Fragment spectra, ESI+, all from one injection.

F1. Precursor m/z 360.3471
360.3471   10000 <precursor>; 298.3106   3918 <C19H40NO+ loss of C2H6O2>; 286.3239   491; 142.9728   509; 134.1432   564; 126.0211   552; 102.0914   1455 <C5H12NO+>; 88.0757   1946 <C4H10NO+>; 70.0650   1688 <C4H8N+>; 57.0701   1138 <C4H9+>
Which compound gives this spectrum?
Ion C21H46NO3+, likely [M+H]+ of C21H45NO3; structure open. Class: Organonitrogen compounds. tR 6.6 min.
Candidates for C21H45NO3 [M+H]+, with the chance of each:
- CCCCCCCCCCCCCCCN(CCO)CCOCCO (in silico) (22%)
- something else (78%)

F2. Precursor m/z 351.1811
294.3503   413; 271.0601   4194; 255.9973   482; 233.9464   499; 173.8614   442; 169.0862   710 <C9H13O3+ loss of C10H14O3>; 153.0187   474 <C7H5O4+ loss of C12H22O2>; 147.8785   451; 147.0807   10000 <C10H11O+>; 137.0957   488 <C9H13O+>;
127.0755   1102 <C7H11O2+>; 111.0802   517 <C7H11O+>; 97.0648   1082 <C6H9O+>; 92.9995   422; 91.0544   1410 <C7H7+>; 71.0494   467 <C4H7O+>
What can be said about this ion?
Ion formula C19H27O6+; adduct and structure open. tR 8.1 min.

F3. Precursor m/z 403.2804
385.3136   759; 385.2711   4246 <C20H37N2O5+ loss of H2O>; 367.2600   1594 <C20H35N2O4+ loss of 2 H2O>; 366.9825   616; 298.2379   4763 <C17H32NO3+ loss of C3H7NO3>; 252.2323   1234 <C16H30NO+ loss of C4H9NO5>; 244.8490   699; 241.8722   726; 223.2056   1134 <C15H27O+ loss of C5H12N2O5>; 163.0712   945 <C5H11N2O4+>;
145.0606   10000 <C5H9N2O3+>; 116.0344   3450 <C4H6NO3+>; 106.0500   6680 <C3H8NO3+>; 95.0857   592 <C7H11+>; 88.0392   598 <C3H6NO2+>; 83.0856   1301 <C6H11+>; 81.0700   825 <C6H9+>; 71.0856   632 <C5H11+>; 69.0699   1810 <C5H9+>; 67.0546   566 <C5H7+>;
60.0446   3113 <C2H6NO+>; 57.0700   685 <C4H9+>; 55.0544   806 <C4H7+>; 55.0182   510 <C3H3O+>
What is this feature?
Ion C20H39N2O6+, likely [M+H]+ of C20H38N2O6; structure open. tR 6.9 min.
Candidates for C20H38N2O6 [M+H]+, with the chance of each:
- CC(C)CCCCCCCCCC(O)CC(=O)NCC(=O)NC(CO)C(=O)O (in silico) (12%)
- CCCCCCCCCCCCC(O)CC(=O)NCC(=O)NC(CO)C(=O)O (in silico) (6%)
- something else (82%)

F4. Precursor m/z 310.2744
292.2628   4561 <C19H34NO+ loss of H2O>; 257.2267   833 <C19H29+ loss of 2 H2O + NH3>; 247.1587   551; 232.0794   658; 179.1791   871 <C13H23+ loss of C6H13NO2>; 165.1298   546; 131.0856   1426 <C10H11+ loss of C9H25NO2>; 119.0862   849 <C9H11+ loss of C10H25NO2>; 110.0601   696 <C6H8NO+>; 109.1011   1437 <C8H13+>;
107.9665   634; 107.0857   759 <C8H11+>; 105.0696   669 <C8H9+>; 95.0853   4551 <C7H11+>; 94.0647   853 <C6H8N+>; 93.0700   932 <C7H9+>; 91.0542   1018 <C7H7+>; 86.0598   1917 <C4H8NO+>; 83.0852   632 <C6H11+>; 81.0698   10000 <C6H9+>;
80.0494   675 <C5H6N+>; 79.0542   1273 <C6H7+>; 69.0700   995 <C5H9+>; 68.0495   638 <C4H6N+>; 67.0544   2820 <C5H7+>; 60.0445   1324 <C2H6NO+>; 56.0498   813 <C3H6N+>; 55.0545   915 <C4H7+>
What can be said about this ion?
Ion formula C19H36NO2+; adduct and structure open. tR 6.3 min.

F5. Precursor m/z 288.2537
288.2549   1722 <precursor>; 270.2791   2422; 227.2007   1155 <C14H27O2+ loss of C2H7NO>; 191.8195   480; 154.0459   545; 106.0863   10000 <C4H12NO2+ loss of C12H22O>; 104.9037   446; 102.0911   969; 88.0757   7706 <C4H10NO+>; 71.0855   810 <C5H11+>;
70.0651   4204 <C4H8N+>; 65.8870   399; 63.0508   469; 60.0446   979; 57.0700   2328 <C4H9+>; 56.9315   380
Identity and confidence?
C16H33NO3, seen as [M+H]+. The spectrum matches Lauryl diethanolamide, CCCCCCCCCCCC(=O)N(CCO)CCO (MSI level 2). Branching and double-bond position are not determined by this spectrum. tR 6.7 min.

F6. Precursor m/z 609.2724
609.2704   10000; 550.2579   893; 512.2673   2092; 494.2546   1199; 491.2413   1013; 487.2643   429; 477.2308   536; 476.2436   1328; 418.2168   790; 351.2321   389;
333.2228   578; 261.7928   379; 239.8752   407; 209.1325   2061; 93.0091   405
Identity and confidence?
Unknown. tR 6.9 min.

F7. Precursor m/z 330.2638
330.2638   10000 <precursor>; 295.2284   298; 284.2581   2214 <C17H34NO2+ loss of CH2O2>; 258.2422   343 <C15H32NO2+ loss of C3H4O2>; 212.2366   984 <C14H30N+ loss of C4H6O4>; 116.0705   861 <C5H10NO2+>; 73.0284   8481 <C3H5O2+>; 71.0854   297; 70.0652   545 <C4H8N+>; 57.0701   1231 <C4H9+>
What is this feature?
Ion formula C18H36NO4+; adduct and structure open. tR 6.2 min.

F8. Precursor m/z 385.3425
385.3422   2441 <precursor>; 322.3095   868 <C21H40NO+ loss of CH5NO2>; 244.2365   443; 130.0863   1356 <C6H12NO2+>; 97.0136   372; 84.0808   10000 <C5H10N+>
Best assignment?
Ion C22H45N2O3+, likely [M+H]+ of C22H44N2O3; structure open. tR 7.1 min.
Candidates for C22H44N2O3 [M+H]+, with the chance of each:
- 2-amino-6-(hexadecanoylamino)hexanoic acid, CCCCCCCCCCCCCCCC(=O)NCCCCC(N)C(=O)O (18%)
- Lys-C16:0, CCCCCCCCCCCCCCCC(=O)NC(CCCCN)C(=O)O (12%)
- something else (70%)

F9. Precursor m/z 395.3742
395.3742   10000 <precursor>; 336.3257   1708 <C22H42NO+ loss of CH5N3>; 174.2272   521; 114.1026   1930 <C5H12N3+>; 97.0762   718 <C5H9N2+>; 84.0811   460 <C5H10N+>; 83.0853   620 <C6H11+>; 72.0807   2646 <C4H10N+>; 69.0698   950 <C5H9+>; 67.0543   925 <C5H7+>;
55.0545   806 <C4H7+>
What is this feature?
Ion C23H47N4O+, likely [M+H]+ of C23H46N4O; structure open. tR 6.9 min.

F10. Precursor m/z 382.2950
382.2951   10000 <precursor>; 144.1021   477 <C7H14NO2+>; 123.1164   919 <C9H15+>; 109.1012   1254 <C8H13+>; 97.1011   371; 95.0855   703 <C7H11+>; 85.0284   10000 <C4H5O2+>; 83.0855   353; 81.0697   719 <C6H9+>; 69.0699   5762 <C5H9+>;
67.0543   522 <C5H7+>; 60.0810   1880 <C3H10N+>; 57.0337   432 <C3H5O+>; 55.0545   480 <C4H7+>
Annotation?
Ion formula C22H40NO4+; adduct and structure open. tR 6.1 min.

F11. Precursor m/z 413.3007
413.2998   3547 <precursor>; 395.2903   1726 <C22H39N2O4+ loss of H2O>; 375.9233   602; 363.1820   630; 229.1135   501; 145.0609   10000 <C5H9N2O3+>; 126.9193   516; 116.0344   6426 <C4H6NO3+>; 84.0809   3296 <C5H10N+>; 79.0549   513 <C6H7+>;
70.0288   1908 <C3H4NO+>; 69.0701   450 <C5H9+>; 55.0546   486 <C4H7+>; 53.0168   407
Which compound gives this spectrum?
Ion formula C22H41N2O5+; adduct and structure open. tR 7.5 min.

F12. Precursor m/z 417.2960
399.2848   5796 <C21H39N2O5+ loss of H2O>; 381.2750   2036 <C21H37N2O4+ loss of 2 H2O>; 312.2528   6997 <C18H34NO3+ loss of C3H7NO3>; 284.2580   3757 <C17H34NO2+ loss of C4H7NO4>; 266.2472   2318 <C17H32NO+ loss of C4H9NO5>; 237.2214   826 <C16H29O+ loss of C5H12N2O5>; 219.2103   489 <C16H27+ loss of C5H14N2O6>; 187.0708   721 <C7H11N2O4+>; 163.0716   1326 <C5H11N2O4+>; 145.0607   10000 <C5H9N2O3+>;
135.1168   602 <C10H15+>; 121.1012   658 <C9H13+>; 116.0341   3840 <C4H6NO3+>; 109.1012   567 <C8H13+>; 107.0855   461 <C8H11+>; 106.0499   9214 <C3H8NO3+>; 100.0393   464 <C4H6NO2+>; 97.1011   1382 <C7H13+>; 95.0855   893 <C7H11+>; 88.0392   1384 <C3H6NO2+>;
83.0855   1998 <C6H11+>; 81.0697   1070 <C6H9+>; 71.0856   559 <C5H11+>; 70.0288   753 <C3H4NO+>; 69.0699   1750 <C5H9+>; 60.0446   4910 <C2H6NO+>; 57.0701   943 <C4H9+>; 55.0545   1412 <C4H7+>
What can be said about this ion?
Ion C21H41N2O6+, likely [M+H]+ of C21H40N2O6; structure open. tR 7.2 min.
Candidates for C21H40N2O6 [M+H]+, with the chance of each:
- CCCCCCCCCCCCCC(O)CC(=O)NCC(=O)NC(CO)C(=O)O (in silico) (15%)
- CC(C)CCCCCCCCCCC(O)CC(=O)NCC(=O)NC(CO)C(=O)O (in silico) (6%)
- something else (79%)

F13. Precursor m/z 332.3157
332.3155   10000 <precursor>; 310.1465   230; 284.2945   3044 <C18H38NO+ loss of CH4O2>; 259.1883   312; 203.1267   443; 122.0814   664 <C4H12NO3+>; 121.1011   234 <C9H13+>; 118.0862   648 <C5H12NO2+>; 88.0756   3040 <C4H10NO+>; 74.0599   927 <C3H8NO+>;
71.0854   240 <C5H11+>; 64.9238   176; 58.0653   690 <C3H8N+>; 57.0701   847 <C4H9+>; 56.0496   1006 <C3H6N+>
Identity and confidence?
Ion formula C19H42NO3+; adduct and structure open. tR 6.6 min.
Candidates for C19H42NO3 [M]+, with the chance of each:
- CCCCCCCCCCCCCCC[N+](O)(CCO)CCO (in silico) (14%)
- something else (86%)

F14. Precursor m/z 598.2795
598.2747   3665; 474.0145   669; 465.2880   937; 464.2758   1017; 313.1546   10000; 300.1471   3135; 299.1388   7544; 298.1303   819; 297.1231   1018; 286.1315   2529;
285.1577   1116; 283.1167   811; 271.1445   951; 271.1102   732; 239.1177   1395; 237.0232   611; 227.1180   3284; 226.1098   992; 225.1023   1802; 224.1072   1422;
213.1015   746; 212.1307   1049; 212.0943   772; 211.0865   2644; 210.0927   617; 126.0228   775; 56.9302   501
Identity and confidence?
Not annotated. tR 7.3 min.

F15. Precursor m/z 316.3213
316.3208   10000 <precursor>; 298.3102   585 <C19H40NO+ loss of H2O>; 272.2946   81 <C17H38NO+ loss of C2H4O>; 106.0863   954 <C4H12NO2+>; 102.0914   410 <C5H12NO+>; 88.0757   1434 <C4H10NO+>; 85.1012   148 <C6H13+>; 71.0855   333 <C5H11+>; 70.0652   1159 <C4H8N+>; 62.0602   54 <C2H8NO+>;
58.0654   64 <C3H8N+>; 57.0701   821 <C4H9+>
Best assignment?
Level 3: related to the [M+H]+ ion of Lauryldiethanolamine, CCCCCCCCCCCCN(CCO)CCO, with +C3H6 (+42.0470 Da). Formula C19H41NO2, [M+H]+. Suggests C3H6 more (longer chain). tR 6.5 min.

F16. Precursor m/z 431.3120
413.3002   5889 <C22H41N2O5+ loss of H2O>; 395.2900   1881 <C22H39N2O4+ loss of 2 H2O>; 326.2687   7041 <C19H36NO3+ loss of C3H7NO3>; 298.2740   3359 <C18H36NO2+ loss of C4H7NO4>; 280.2637   1993 <C18H34NO+ loss of C4H9NO5>; 251.2374   648 <C17H31O+ loss of C5H12N2O5>; 187.0711   569 <C7H11N2O4+>; 163.0713   1365 <C5H11N2O4+>; 145.0608   10000 <C5H9N2O3+>; 135.1167   560 <C10H15+>;
121.1011   542 <C9H13+>; 117.0657   368; 116.0343   3760 <C4H6NO3+>; 106.0499   9272 <C3H8NO3+>; 97.1011   967 <C7H13+>; 97.0647   368; 95.0855   643 <C7H11+>; 93.0698   409 <C7H9+>; 88.0395   846 <C3H6NO2+>; 83.0856   1288 <C6H11+>;
81.0698   831 <C6H9+>; 71.0856   621 <C5H11+>; 70.0288   819 <C3H4NO+>; 69.0700   1863 <C5H9+>; 67.0543   467 <C5H7+>; 60.0446   4219 <C2H6NO+>; 57.0701   1063 <C4H9+>; 55.0546   1282 <C4H7+>
Identity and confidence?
Ion C22H43N2O6+, likely [M+H]+ of C22H42N2O6; structure open. tR 7.5 min.
Candidates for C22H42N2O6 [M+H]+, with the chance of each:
- N-3-hydroxy-13-methyl-hexadecanoyl glycyl-serine, CC(C)CCCCCCCCCCCC(O)CC(=O)NCC(=O)NC(CO)C(=O)O (30%)
- CCCCCCCCCCCCCCC(O)CC(=O)NCC(=O)NC(CO)C(=O)O (in silico) (3%)
- CCCC(C)CCCCCCCCCC(O)CC(=O)NCC(=O)NC(CO)C(=O)O (3%)
- something else (64%)

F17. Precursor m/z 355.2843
355.2835   10000 <precursor>; 299.2576   2324 <C18H35O3+ loss of C3H4O>; 281.2461   1136; 263.2379   1238 <C18H31O+ loss of C3H8O3>; 245.2256   1311 <C18H29+ loss of C3H10O4>; 235.2418   809 <C17H31+ loss of C4H8O4>; 179.1412   622; 155.1429   1868 <C10H19O+>; 141.1281   983 <C9H17O+>; 137.1328   1179 <C10H17+>;
133.1015   1037 <C10H13+>; 123.1171   1305 <C9H15+>; 119.0851   878 <C9H11+>; 113.0962   1098 <C7H13O+>; 111.1166   680 <C8H15+>; 109.1012   1399 <C8H13+>; 99.0805   737 <C6H11O+>; 97.1012   2764 <C7H13+>; 95.0856   6035 <C7H11+>; 85.1013   3723 <C6H13+>;
83.0854   2793 <C6H11+>; 81.0699   5039 <C6H9+>; 71.0855   5220 <C5H11+>; 69.0699   2686 <C5H9+>; 67.0543   2698 <C5H7+>; 57.0701   4905 <C4H9+>; 57.0337   1635 <C3H5O+>; 55.0544   2312 <C4H7+>
Identity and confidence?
Ion formula C21H39O4+; adduct and structure open. tR 7.7 min.

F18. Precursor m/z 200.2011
200.2007   10000 <precursor>; 144.1380   1809 <C8H18NO+ loss of C4H8>; 130.1590   2634 <C8H20N+ loss of C4H6O>; 88.0758   1599 <C4H10NO+ loss of C8H16>; 74.0965   795 <C4H12N+ loss of C8H14O>; 71.0493   723 <C4H7O+ loss of C8H19N>; 57.0701   1013 <C4H9+ loss of C8H17NO>
Identity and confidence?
Ion C12H26NO+, likely [M+H]+ of C12H25NO; structure open. tR 6.9 min.
Candidates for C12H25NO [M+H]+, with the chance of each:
- N,N-dibutylbutanamide, CCCCN(CCCC)C(=O)CCC (47%)
- something else (53%)

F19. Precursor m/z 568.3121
375.2523   478 <C23H35O4+ loss of C6H11NO6>; 357.2418   1045 <C23H33O3+>; 339.1703   325; 291.0865   723 <C15H15O6+>; 226.0881   440; 219.1732   300; 217.0856   886 <C13H13O3+>; 198.0917   943 <C13H12NO+>; 191.1062   1088 <C12H15O2+>; 177.0913   446 <C11H13O2+>;
175.0755   1089 <C11H11O2+>; 165.0914   356; 151.0753   10000 <C9H11O2+>; 141.0180   575 <C6H5O4+>; 123.0803   503 <C8H11O+>; 109.1011   312; 95.0855   848 <C7H11+>; 95.0129   435 <C5H3O2+>; 86.0963   521; 85.0281   364;
81.0698   479 <C6H9+>
Best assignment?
Ion C29H46NO10+, likely [M+NH4]+ of C29H42O10; structure open. tR 6.3 min.

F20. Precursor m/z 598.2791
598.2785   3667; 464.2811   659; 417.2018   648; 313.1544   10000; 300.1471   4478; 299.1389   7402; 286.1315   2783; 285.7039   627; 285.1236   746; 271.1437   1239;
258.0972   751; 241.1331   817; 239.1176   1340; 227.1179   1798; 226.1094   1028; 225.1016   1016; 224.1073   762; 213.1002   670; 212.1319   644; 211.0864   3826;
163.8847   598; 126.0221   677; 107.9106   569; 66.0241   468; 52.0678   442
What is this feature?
Unknown. tR 7.4 min.

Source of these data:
Organism: Mus musculus
Instrument: Q Exactive
Strain: C57BL/6J
Material: feces
Method: Q Exactive
Study: Hyperglycemic Gut Antibiotic Resilience
